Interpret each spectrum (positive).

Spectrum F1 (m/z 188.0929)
#1 ion 106.0406: 213 "C5H4N3+ (loss of C4H6N2)"
#2 ion 106.0529: 333 "C6H6N2+•"
#3 ion 120.0558: 264 "C6H6N3+ (loss of C3H4N2)"
#4 ion 146.9978: 299
#5 ion 147.0660: 956 "C7H7N4+ (loss of C2H3N)"
#6 ion 147.0785: 324
#7 ion 161.0820: 405 "C8H9N4+ (loss of HCN)"
#8 ion 165.0082: 303
#9 ion 165.0769: 219
#10 ion 188.0923: 999 "precursor"
Interpretation: The ion is C9H10N5+. (p = 0.98). RT = 733 s

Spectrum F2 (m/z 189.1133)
#1 ion 95.0608: 36
#2 ion 107.0608: 687 "C6H7N2+ (loss of C4H6N2)"
#3 ion 121.0760: 68 "C7H9N2+ (loss of C3H4N2)"
#4 ion 147.0657: 42
#5 ion 148.0869: 999 "C8H10N3+ (loss of C2H3N)"
#6 ion 149.0946: 85
#7 ion 162.1024: 67 "C9H12N3+ (loss of HCN)"
#8 ion 172.0868: 61 "C10H10N3+ (loss of NH3)"
#9 ion 174.0775: 37
#10 ion 189.1134: 681 "precursor"
Interpretation: The ion is C10H13N4+. (p = 0.99). RT = 733 s

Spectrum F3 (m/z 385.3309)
#1 ion 81.0705: 388 "C6H9+"
#2 ion 95.0860: 548 "C7H11+"
#3 ion 107.0860: 173 "C8H11+"
#4 ion 109.1016: 252 "C8H13+"
#5 ion 121.1013: 317 "C9H13+"
#6 ion 177.1638: 550 "C13H21+"
#7 ion 187.1479: 222 "C14H19+"
#8 ion 195.1743: 368 "C13H23O+"
#9 ion 259.1906: 214 "C14H27O4+"
#10 ion 273.2061: 999 "C15H29O4+"
Interpretation: Ion C23H45O4+, likely [M+H]+ of C23H44O4; structure open. Class: Fatty Acyls. (p = 0.99). RT = 724 s

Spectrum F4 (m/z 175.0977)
#1 ion 83.0610: 122 "C4H7N2+ (loss of C5H4N2)"
#2 ion 92.0375: 68 "C5H4N2+•"
#3 ion 93.0454: 210 "C5H5N2+ (loss of C4H6N2)"
#4 ion 95.0609: 49 "C5H7N2+ (loss of C4H4N2)"
#5 ion 107.0609: 154 "C6H7N2+ (loss of C3H4N2)"
#6 ion 134.0717: 583 "C7H8N3+ (loss of C2H3N)"
#7 ion 135.0792: 389 "C7H9N3+•"
#8 ion 148.0870: 211 "C8H10N3+ (loss of HCN)"
#9 ion 158.0715: 61 "C9H8N3+ (loss of NH3)"
#10 ion 175.0977: 999 "precursor"
Interpretation: The ion is C9H11N4+. (p = 0.97). RT = 740 s

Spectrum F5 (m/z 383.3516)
#1 ion 81.0704: 343 "C6H9+"
#2 ion 83.0861: 334 "C6H11+"
#3 ion 95.0860: 495 "C7H11+"
#4 ion 97.1017: 328 "C7H13+"
#5 ion 109.1015: 331 "C8H13+"
#6 ion 123.1170: 232 "C9H15+"
#7 ion 135.1171: 193 "C10H15+"
#8 ion 217.1949: 251
#9 ion 235.2051: 213
#10 ion 271.2268: 999 "C16H31O3+"
Interpretation: Ion C24H47O3+, likely [M+H]+ of C24H46O3; structure open. (p = 0.93). RT = 729 s

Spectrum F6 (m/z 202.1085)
#1 ion 79.0296: 81 "C4H3N2+"
#2 ion 93.0452: 93 "C5H5N2+"
#3 ion 120.0558: 238 "C6H6N3+ (loss of C4H6N2)"
#4 ion 121.0636: 87
#5 ion 134.0714: 125 "C7H8N3+ (loss of C3H4N2)"
#6 ion 161.0822: 999 "C8H9N4+ (loss of C2H3N)"
#7 ion 162.0899: 123 "C8H10N4+•"
#8 ion 175.0977: 104 "C9H11N4+ (loss of HCN)"
#9 ion 179.0927: 161
#10 ion 202.1086: 501 "precursor"
Interpretation: The ion is C10H12N5+. (p = 0.99). RT = 718 s

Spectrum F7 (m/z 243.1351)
#1 ion 120.0557: 120 "C6H6N3+"
#2 ion 134.0713: 138 "C7H8N3+"
#3 ion 161.0821: 884 "C8H9N4+ (loss of C4H6N2)"
#4 ion 175.0982: 101 "C9H11N4+ (loss of C3H4N2)"
#5 ion 179.0927: 340
#6 ion 201.1134: 89 "C11H13N4+ (loss of CH2N2)"
#7 ion 202.1086: 999 "C10H12N5+ (loss of C2H3N)"
#8 ion 216.1241: 88 "C11H14N5+ (loss of HCN)"
#9 ion 220.1191: 681
#10 ion 243.1356: 528 "precursor"
Interpretation: The ion is C12H15N6+. This ion alone may not settle the call. (p = 0.97). RT = 748 s

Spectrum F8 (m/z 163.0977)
#1 ion 81.0453: 274 "C4H5N2+ (loss of C4H6N2)"
#2 ion 82.0532: 204
#3 ion 95.0608: 158 "C5H7N2+ (loss of C3H4N2)"
#4 ion 97.0765: 160 "C5H9N2+ (loss of C3H2N2)"
#5 ion 121.0762: 75 "C7H9N2+ (loss of CH2N2)"
#6 ion 122.0715: 819 "C6H8N3+ (loss of C2H3N)"
#7 ion 123.0793: 221 "C6H9N3+•"
#8 ion 136.0870: 425 "C7H10N3+ (loss of HCN)"
#9 ion 140.0818: 84
#10 ion 163.0978: 999 "precursor"
Interpretation: The ion is C8H11N4+. (p = 1.00). RT = 725 s

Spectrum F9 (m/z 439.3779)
#1 ion 81.0705: 738 "C6H9+"
#2 ion 83.0860: 539 "C6H11+"
#3 ion 95.0860: 999 "C7H11+"
#4 ion 107.0858: 538 "C8H11+"
#5 ion 109.1015: 762 "C8H13+"
#6 ion 121.1012: 644 "C9H13+"
#7 ion 135.1167: 584 "C10H15+"
#8 ion 157.0862: 511 "C8H13O3+"
#9 ion 189.0909: 678
#10 ion 375.3258: 887 "C25H43O2+ (loss of C2H8O2)"
Interpretation: Ion C27H51O4+, likely [M+H]+ of C27H50O4; structure open. Class: Fatty Acyls. (p = 0.95). RT = 701 s

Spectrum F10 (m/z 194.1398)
#1 ion 83.0610: 285 "C4H7N2+"
#2 ion 95.0610: 186 "C5H7N2+ (loss of C4H9N3)"
#3 ion 110.0716: 319 "C5H8N3+ (loss of C4H8N2)"
#4 ion 111.0919: 382 "C6H11N2+ (loss of C3H5N3)"
#5 ion 112.0873: 472 "C5H10N3+ (loss of C4H6N2)"
#6 ion 136.0870: 999 "C7H10N3+ (loss of C2H6N2)"
#7 ion 151.0976: 284 "C7H11N4+ (loss of C2H5N)"
#8 ion 153.1133: 380 "C7H13N4+ (loss of C2H3N)"
#9 ion 177.1134: 492
#10 ion 194.1399: 659 "precursor"
Interpretation: The ion is C9H16N5+. (p = 1.00). RT = 736 s

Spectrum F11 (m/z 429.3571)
#1 ion 81.0705: 370 "C6H9+"
#2 ion 83.0862: 216 "C6H11+"
#3 ion 93.0703: 224 "C7H9+"
#4 ion 95.0860: 391 "C7H11+"
#5 ion 97.1017: 228 "C7H13+"
#6 ion 109.1014: 264 "C8H13+"
#7 ion 121.1013: 341 "C9H13+"
#8 ion 135.1169: 336 "C10H15+"
#9 ion 347.2945: 999 "C23H39O2+ (loss of C2H10O3)"
#10 ion 379.3199: 252
Interpretation: Ion C25H49O5+, likely [M+H]+ of C25H48O5; structure open. Class: Fatty Acyls. (p = 0.99). RT = 705 s

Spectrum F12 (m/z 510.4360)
#1 ion 81.0707: 57 "C6H9+"
#2 ion 85.1017: 151 "C6H13+"
#3 ion 89.0602: 999
#4 ion 95.0862: 59 "C7H11+"
#5 ion 97.1019: 71 "C7H13+"
#6 ion 109.1015: 73 "C8H13+"
#7 ion 133.0859: 569
#8 ion 177.1124: 162
#9 ion 283.1750: 168 "C12H27O7+"
#10 ion 493.4092: 179
Interpretation: Ion C27H60NO7+, likely [M+NH4]+ of C27H56O7; structure open. Class: Organooxygen compounds. (p = 0.96). RT = 693 s.
Candidates for C27H56O7 [M+NH4]+, with the chance of each: 50% CCCCCCCCCCCCCCCOCCOCCOCCOCCOCCOCCO; 50% other

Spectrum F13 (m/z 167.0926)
#1 ion 85.0765: 20
#2 ion 109.0763: 71 "C6H9N2+ (loss of CH2N2O)"
#3 ion 110.0842: 23
#4 ion 111.0919: 23
#5 ion 112.0872: 23
#6 ion 124.0870: 37
#7 ion 125.0823: 999 "C5H9N4+ (loss of C2H2O)"
#8 ion 126.1026: 34
#9 ion 150.1025: 118
#10 ion 167.0927: 115 "precursor"
Interpretation: Ion C7H11N4O+, likely [M+H]+ of C7H10N4O; structure open. Class: Organonitrogen compounds. (p = 0.94). RT = 750 s.
Candidates for C7H10N4O [M+H]+, with the chance of each: 6% CC(=O)Nc1nc(C)nc(C)n1 (in silico); 5% CC(=O)Nc1nnc(C)c(C)n1 (in silico); 4% N-[6-(methylamino)pyrimidin-4-yl]acetamide, CNc1cc(NC(C)=O)ncn1; 85% other

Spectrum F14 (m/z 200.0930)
#1 ion 109.0401: 176
#2 ion 118.0402: 391 "C6H4N3+ (loss of C4H6N2)"
#3 ion 132.0558: 205 "C7H6N3+ (loss of C3H4N2)"
#4 ion 133.0636: 252 "C7H7N3+•"
#5 ion 136.0507: 400
#6 ion 146.0717: 81 "C8H8N3+ (loss of C2H2N2)"
#7 ion 159.0665: 822 "C8H7N4+ (loss of C2H3N)"
#8 ion 160.0744: 999 "C8H8N4+•"
#9 ion 173.0822: 238 "C9H9N4+ (loss of HCN)"
#10 ion 200.0929: 915 "precursor"
Interpretation: The ion is C10H10N5+. (p = 0.93). RT = 727 s

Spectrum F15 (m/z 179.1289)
#1 ion 95.0609: 307 "C5H7N2+ (loss of C4H8N2)"
#2 ion 97.0765: 124 "C5H9N2+ (loss of C4H6N2)"
#3 ion 110.0716: 83 "C5H8N3+ (loss of C4H7N)"
#4 ion 111.0920: 69 "C6H11N2+ (loss of C3H4N2)"
#5 ion 121.0763: 87 "C7H9N2+ (loss of C2H6N2)"
#6 ion 136.0870: 147 "C7H10N3+ (loss of C2H5N)"
#7 ion 137.0822: 999 "C6H9N4+ (loss of C3H6)"
#8 ion 138.1026: 221 "C7H12N3+ (loss of C2H3N)"
#9 ion 162.1024: 164 "C9H12N3+ (loss of NH3)"
#10 ion 179.1288: 432 "precursor"
Interpretation: The ion is C9H15N4+. (p = 0.99). RT = 729 s

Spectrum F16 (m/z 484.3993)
#1 ion 81.0705: 717 "C6H9+"
#2 ion 95.0860: 999 "C7H11+"
#3 ion 107.0859: 420 "C8H11+"
#4 ion 109.1014: 741 "C8H13+"
#5 ion 121.1013: 569 "C9H13+"
#6 ion 135.1170: 449 "C10H15+"
#7 ion 385.3107: 716 "C26H41O2+ (loss of C2H13NO3)"
#8 ion 403.3200: 620
#9 ion 417.3349: 620
#10 ion 435.3484: 493 "C27H47O4+ (loss of CH7NO)"
Interpretation: Ion C28H54NO5+, likely [M+NH4]+ of C28H50O5; structure open. (p = 0.96). RT = 692 s

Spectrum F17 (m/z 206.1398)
#1 ion 112.0872: 420 "C5H10N3+ (loss of C5H6N2)"
#2 ion 122.0715: 320 "C6H8N3+ (loss of C4H8N2)"
#3 ion 124.0871: 263 "C6H10N3+ (loss of C4H6N2)"
#4 ion 148.0867: 418 "C8H10N3+ (loss of C2H6N2)"
#5 ion 163.0975: 348 "C8H11N4+ (loss of C2H5N)"
#6 ion 164.0930: 635 "C7H10N5+ (loss of C3H6)"
#7 ion 165.1135: 437 "C8H13N4+ (loss of C2H3N)"
#8 ion 189.1135: 455 "C10H13N4+ (loss of NH3)"
#9 ion 191.1433: 317
#10 ion 206.1399: 999 "precursor"
Interpretation: The ion is C10H16N5+. (p = 0.97). RT = 756 s

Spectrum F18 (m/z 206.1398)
#1 ion 112.0874: 411 "C5H10N3+ (loss of C5H6N2)"
#2 ion 122.0715: 309 "C6H8N3+ (loss of C4H8N2)"
#3 ion 123.0919: 258 "C7H11N2+ (loss of C3H5N3)"
#4 ion 124.0869: 339 "C6H10N3+ (loss of C4H6N2)"
#5 ion 148.0869: 404 "C8H10N3+ (loss of C2H6N2)"
#6 ion 163.0976: 293 "C8H11N4+ (loss of C2H5N)"
#7 ion 164.0931: 671 "C7H10N5+ (loss of C3H6)"
#8 ion 165.1136: 380 "C8H13N4+ (loss of C2H3N)"
#9 ion 189.1134: 445 "C10H13N4+ (loss of NH3)"
#10 ion 206.1397: 999 "precursor"
Interpretation: The ion is C10H16N5+. (p = 0.97). RT = 723 s

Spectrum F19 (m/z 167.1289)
#1 ion 83.0609: 19
#2 ion 109.0763: 74 "C6H9N2+ (loss of C2H6N2)"
#3 ion 110.0841: 19
#4 ion 111.0920: 25
#5 ion 112.0873: 24
#6 ion 124.0871: 38
#7 ion 125.0823: 999 "C5H9N4+ (loss of C3H6)"
#8 ion 126.1026: 40 "C6H12N3+ (loss of C2H3N)"
#9 ion 150.1026: 102 "C8H12N3+ (loss of NH3)"
#10 ion 167.1290: 112 "precursor"
Interpretation: Ion C8H15N4+, likely [M+H]+ of C8H14N4; structure open. (p = 0.89). RT = 729 s

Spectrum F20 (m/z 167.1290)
#1 ion 83.0609: 17
#2 ion 85.0765: 18
#3 ion 109.0763: 71 "C6H9N2+ (loss of C2H6N2)"
#4 ion 111.0919: 21
#5 ion 112.0872: 21
#6 ion 124.0871: 32
#7 ion 125.0823: 999 "C5H9N4+ (loss of C3H6)"
#8 ion 126.1027: 33
#9 ion 150.1025: 99 "C8H12N3+ (loss of NH3)"
#10 ion 167.1290: 111 "precursor"
Interpretation: Ion C8H15N4+, likely [M+H]+ of C8H14N4; structure open. (p = 0.89). RT = 699 s

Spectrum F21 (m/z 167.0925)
#1 ion 83.0609: 20
#2 ion 109.0762: 69 "C6H9N2+ (loss of CH2N2O)"
#3 ion 110.0841: 19
#4 ion 111.0919: 27
#5 ion 112.0872: 21
#6 ion 124.0870: 38
#7 ion 125.0823: 999 "C5H9N4+ (loss of C2H2O)"
#8 ion 126.1026: 37
#9 ion 150.1025: 109
#10 ion 167.0927: 113 "precursor"
Interpretation: Ion C7H11N4O+, likely [M+H]+ of C7H10N4O; structure open. Class: Organonitrogen compounds. (p = 0.91). RT = 713 s.
Candidates for C7H10N4O [M+H]+, with the chance of each: 9% CC(=O)Nc1nc(C)nc(C)n1 (in silico); 5% CC(=O)Nc1nnc(C)c(C)n1 (in silico); 4% N-(4-amino-2-methylpyrimidin-5-yl)acetamide, CC(=O)Nc1cnc(C)nc1N; 82% other

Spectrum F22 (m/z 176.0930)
#1 ion 82.0531: 189
#2 ion 93.0452: 65 "C5H5N2+ (loss of C3H5N3)"
#3 ion 94.0530: 153 "C5H6N2+•"
#4 ion 95.0608: 93 "C5H7N2+ (loss of C3H3N3)"
#5 ion 108.0686: 63
#6 ion 134.0713: 549 "C7H8N3+ (loss of CH2N2)"
#7 ion 135.0791: 999 "C7H9N3+•"
#8 ion 136.0745: 54
#9 ion 153.0896: 72
#10 ion 176.0928: 63 "precursor"
Interpretation: The ion is C8H10N5+. (p = 0.99). RT = 727 s

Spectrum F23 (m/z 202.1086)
#1 ion 79.0297: 66 "C4H3N2+"
#2 ion 93.0452: 94 "C5H5N2+"
#3 ion 120.0558: 228 "C6H6N3+ (loss of C4H6N2)"
#4 ion 121.0636: 71
#5 ion 134.0713: 105 "C7H8N3+ (loss of C3H4N2)"
#6 ion 161.0821: 999 "C8H9N4+ (loss of C2H3N)"
#7 ion 162.0900: 83
#8 ion 175.0978: 78 "C9H11N4+ (loss of HCN)"
#9 ion 179.0927: 142
#10 ion 202.1086: 439 "precursor"
Interpretation: The ion is C10H12N5+. (p = 0.99). RT = 697 s

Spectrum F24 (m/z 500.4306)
#1 ion 81.0704: 678 "C6H9+"
#2 ion 83.0861: 323 "C6H11+"
#3 ion 95.0859: 999 "C7H11+"
#4 ion 97.1015: 431 "C7H13+"
#5 ion 109.1015: 597 "C8H13+"
#6 ion 121.1013: 390 "C9H13+"
#7 ion 123.1171: 396 "C9H15+"
#8 ion 135.1166: 393 "C10H15+"
#9 ion 149.1328: 321 "C11H17+"
#10 ion 415.3578: 424 "C28H47O2+ (loss of CH11NO3)"
Interpretation: Ion C29H58NO5+, likely [M+NH4]+ of C29H54O5; structure open. (p = 0.96). RT = 697 s

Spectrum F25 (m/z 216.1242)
#1 ion 97.0765: 125 "C5H9N2+"
#2 ion 107.0609: 151 "C6H7N2+"
#3 ion 122.0716: 116 "C6H8N3+ (loss of C5H6N2)"
#4 ion 134.0714: 477 "C7H8N3+ (loss of C4H6N2)"
#5 ion 136.0864: 107 "C7H10N3+ (loss of C4H4N2)"
#6 ion 148.0867: 211 "C8H10N3+ (loss of C3H4N2)"
#7 ion 175.0977: 622 "C9H11N4+ (loss of C2H3N)"
#8 ion 176.1055: 260 "C9H12N4+•"
#9 ion 189.1130: 157
#10 ion 216.1243: 999 "precursor"
Interpretation: The ion is C11H14N5+. (p = 1.00). RT = 735 s

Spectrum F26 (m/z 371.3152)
#1 ion 81.0705: 133
#2 ion 83.0498: 147 "C5H7O+"
#3 ion 95.0860: 149
#4 ion 101.0601: 777 "C5H9O2+"
#5 ion 111.0443: 913 "C6H7O2+"
#6 ion 129.0547: 999 "C6H9O3+"
#7 ion 147.0652: 918 "C6H11O4+"
#8 ion 163.1481: 233
#9 ion 181.1587: 112
#10 ion 259.1903: 332 "C14H27O4+"
Interpretation: Level 3: C22H42O4 | [M+H]+ | Di(2-ethylhexyl) adipate or isomer | CCCCC(CC)COC(=O)CCCCC(=O)OCC(CC)CCCC. Belongs to Lipids and lipid-like molecules > Fatty Acyls. RT = 709 s

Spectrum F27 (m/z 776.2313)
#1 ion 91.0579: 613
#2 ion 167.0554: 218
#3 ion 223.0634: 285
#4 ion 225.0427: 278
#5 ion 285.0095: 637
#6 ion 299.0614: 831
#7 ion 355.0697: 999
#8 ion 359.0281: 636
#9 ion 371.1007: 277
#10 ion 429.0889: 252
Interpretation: Unknown. RT = 753 s

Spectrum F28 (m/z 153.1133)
#1 ion 85.0766: 179 "C4H9N2+ (loss of C3H4N2)"
#2 ion 95.0608: 283 "C5H7N2+ (loss of C2H6N2)"
#3 ion 109.0764: 85 "C6H9N2+ (loss of CH4N2)"
#4 ion 110.0716: 357 "C5H8N3+ (loss of C2H5N)"
#5 ion 111.0795: 347
#6 ion 111.0917: 274 "C6H11N2+ (loss of CH2N2)"
#7 ion 112.0872: 999 "C5H10N3+ (loss of C2H3N)"
#8 ion 126.1027: 56 "C6H12N3+ (loss of HCN)"
#9 ion 136.0869: 435 "C7H10N3+ (loss of NH3)"
#10 ion 153.1133: 790 "precursor"
Interpretation: The ion is C7H13N4+. (p = 1.00). RT = 706 s

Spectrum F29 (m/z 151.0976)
#1 ion 81.0453: 35 "C4H5N2+ (loss of C3H6N2)"
#2 ion 83.0610: 116 "C4H7N2+ (loss of C3H4N2)"
#3 ion 84.0562: 46 "C3H6N3+ (loss of C4H5N)"
#4 ion 93.0452: 53 "C5H5N2+ (loss of C2H6N2)"
#5 ion 109.0764: 115 "C6H9N2+ (loss of CH2N2)"
#6 ion 110.0716: 654 "C5H8N3+ (loss of C2H3N)"
#7 ion 111.0794: 874
#8 ion 124.0871: 222 "C6H10N3+ (loss of HCN)"
#9 ion 134.0713: 184 "C7H8N3+ (loss of NH3)"
#10 ion 151.0977: 999 "precursor"
Interpretation: The ion is C7H11N4+. (p = 0.99). RT = 717 s

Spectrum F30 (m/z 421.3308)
#1 ion 81.0705: 171 "C6H9+"
#2 ion 95.0860: 170 "C7H11+"
#3 ion 109.1017: 107 "C8H13+"
#4 ion 157.0860: 465 "C8H13O3+"
#5 ion 277.2165: 100 "C18H29O2+"
#6 ion 291.1959: 99 "C18H27O3+"
#7 ion 291.2318: 159 "C19H31O2+"
#8 ion 333.2778: 102
#9 ion 361.3099: 364
#10 ion 389.3050: 999 "C25H41O3+ (loss of CH4O)"
Interpretation: The ion is C26H45O4+. (p = 0.99). RT = 703 s

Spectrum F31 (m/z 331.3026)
#1 ion 83.0862: 157 "C6H11+"
#2 ion 85.1017: 999 "C6H13+"
#3 ion 95.0861: 42 "C7H11+"
#4 ion 97.1017: 77 "C7H13+"
#5 ion 99.1172: 70 "C7H15+"
#6 ion 109.1017: 40
#7 ion 141.1640: 72 "C10H21+"
#8 ion 173.1353: 87 "C10H21S+"
#9 ion 191.1458: 227
#10 ion 331.3028: 136 "precursor"
Interpretation: Ion C20H43OS+, likely [M+H]+ of C20H42OS; structure open. (p = 0.96). RT = 715 s.
Candidates for C20H42OS [M+H]+, with the chance of each: 8% 1-decylsulfinyldecane, CCCCCCCCCCS(=O)CCCCCCCCCC; 5% CC(C)CCCC(C)CCS(=O)CCC(C)CCCC(C)C (in silico); 87% other

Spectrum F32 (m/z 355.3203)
#1 ion 81.0705: 227 "C6H9+"
#2 ion 83.0861: 189 "C6H11+"
#3 ion 85.0653: 176 "C5H9O+"
#4 ion 95.0859: 325 "C7H11+"
#5 ion 97.1015: 190 "C7H13+"
#6 ion 109.1015: 335 "C8H13+"
#7 ion 123.1169: 225 "C9H15+"
#8 ion 189.1638: 332 "C14H21+"
#9 ion 207.1742: 163
#10 ion 243.1953: 999 "C14H27O3+"
Interpretation: Ion C22H43O3+, likely [M+H]+ of C22H42O3; structure open. (p = 0.99). RT = 700 s

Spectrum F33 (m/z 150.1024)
#1 ion 82.0657: 68 "C5H8N+ (loss of C3H4N2)"
#2 ion 107.0607: 80 "C6H7N2+ (loss of C2H5N)"
#3 ion 108.0563: 59 "C5H6N3+ (loss of C3H6)"
#4 ion 109.0766: 352 "C6H9N2+ (loss of C2H3N)"
#5 ion 110.0842: 222
#6 ion 122.0714: 54 "C6H8N3+ (loss of C2H4)"
#7 ion 123.0919: 142 "C7H11N2+ (loss of HCN)"
#8 ion 133.0760: 105 "C8H9N2+ (loss of NH3)"
#9 ion 141.0533: 72
#10 ion 150.1025: 999 "precursor"
Interpretation: The ion is C8H12N3+. (p = 0.99). RT = 754 s

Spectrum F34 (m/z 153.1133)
#1 ion 85.0766: 140 "C4H9N2+ (loss of C3H4N2)"
#2 ion 95.0608: 250 "C5H7N2+ (loss of C2H6N2)"
#3 ion 109.0763: 73 "C6H9N2+ (loss of CH4N2)"
#4 ion 110.0716: 307 "C5H8N3+ (loss of C2H5N)"
#5 ion 111.0796: 255
#6 ion 111.0918: 235 "C6H11N2+ (loss of CH2N2)"
#7 ion 112.0872: 999 "C5H10N3+ (loss of C2H3N)"
#8 ion 126.1026: 42 "C6H12N3+ (loss of HCN)"
#9 ion 136.0869: 382 "C7H10N3+ (loss of NH3)"
#10 ion 153.1133: 634 "precursor"
Interpretation: The ion is C7H13N4+. (p = 1.00). RT = 753 s

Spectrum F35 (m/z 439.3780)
#1 ion 81.0705: 609 "C6H9+"
#2 ion 83.0861: 632 "C6H11+"
#3 ion 95.0860: 712 "C7H11+"
#4 ion 97.1016: 633 "C7H13+"
#5 ion 109.1014: 509 "C8H13+"
#6 ion 121.1012: 466 "C9H13+"
#7 ion 135.1171: 404 "C10H15+"
#8 ion 149.1322: 355 "C11H17+"
#9 ion 347.3309: 412 "C24H43O+ (loss of C3H8O3)"
#10 ion 375.3258: 999
Interpretation: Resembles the [M+H]+ spectrum of MG 18:2 (m/z 355.2843); the precursor differs by +C6H12. 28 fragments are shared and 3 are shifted. Likely C27H50O4, observed as [M+H]+. The formula is firmer than the structure. RT = 734 s

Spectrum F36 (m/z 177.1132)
#1 ion 95.0610: 297 "C5H7N2+ (loss of C4H6N2)"
#2 ion 109.0768: 161 "C6H9N2+ (loss of C3H4N2)"
#3 ion 122.0715: 185 "C6H8N3+ (loss of C3H5N)"
#4 ion 134.0713: 165 "C7H8N3+ (loss of C2H5N)"
#5 ion 135.0761: 198
#6 ion 136.0873: 487 "C7H10N3+ (loss of C2H3N)"
#7 ion 137.0948: 154 "C7H11N3+•"
#8 ion 150.1026: 123 "C8H12N3+ (loss of HCN)"
#9 ion 160.0868: 140 "C9H10N3+ (loss of NH3)"
#10 ion 177.1133: 999 "precursor"
Interpretation: The ion is C9H13N4+. (p = 1.00). RT = 757 s

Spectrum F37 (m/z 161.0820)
#1 ion 79.0297: 143 "C4H3N2+ (loss of C4H6N2)"
#2 ion 93.0452: 219 "C5H5N2+ (loss of C3H4N2)"
#3 ion 95.0609: 34 "C5H7N2+ (loss of C3H2N2)"
#4 ion 107.0607: 48 "C6H7N2+ (loss of C2H2N2)"
#5 ion 119.0606: 42 "C7H7N2+ (loss of CH2N2)"
#6 ion 120.0559: 801 "C6H6N3+ (loss of C2H3N)"
#7 ion 121.0637: 673 "C6H7N3+•"
#8 ion 134.0714: 238 "C7H8N3+ (loss of HCN)"
#9 ion 138.0662: 179
#10 ion 161.0822: 999 "precursor"
Interpretation: The ion is C8H9N4+. (p = 1.00). RT = 723 s

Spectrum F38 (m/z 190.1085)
#1 ion 80.0501: 142 "C5H6N+"
#2 ion 108.0562: 144 "C5H6N3+ (loss of C4H6N2)"
#3 ion 122.0714: 160 "C6H8N3+ (loss of C3H4N2)"
#4 ion 124.0871: 114 "C6H10N3+ (loss of C3H2N2)"
#5 ion 148.0867: 141 "C8H10N3+ (loss of CH2N2)"
#6 ion 149.0821: 999 "C7H9N4+ (loss of C2H3N)"
#7 ion 150.0900: 171 "C7H10N4+•"
#8 ion 163.0976: 143 "C8H11N4+ (loss of HCN)"
#9 ion 173.0822: 142 "C9H9N4+ (loss of NH3)"
#10 ion 190.1082: 447 "precursor"
Interpretation: The ion is C9H12N5+. (p = 0.99). RT = 738 s

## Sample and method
Source given for the study: environmental samples
Instrument: Q Exactive
Run details: dose: 0 ng; setting: coastal seawater pier; time: 20 h; storage ph: 2; material: seawater extracted on PPL resin; treatment: xenobiotic mix spike
Data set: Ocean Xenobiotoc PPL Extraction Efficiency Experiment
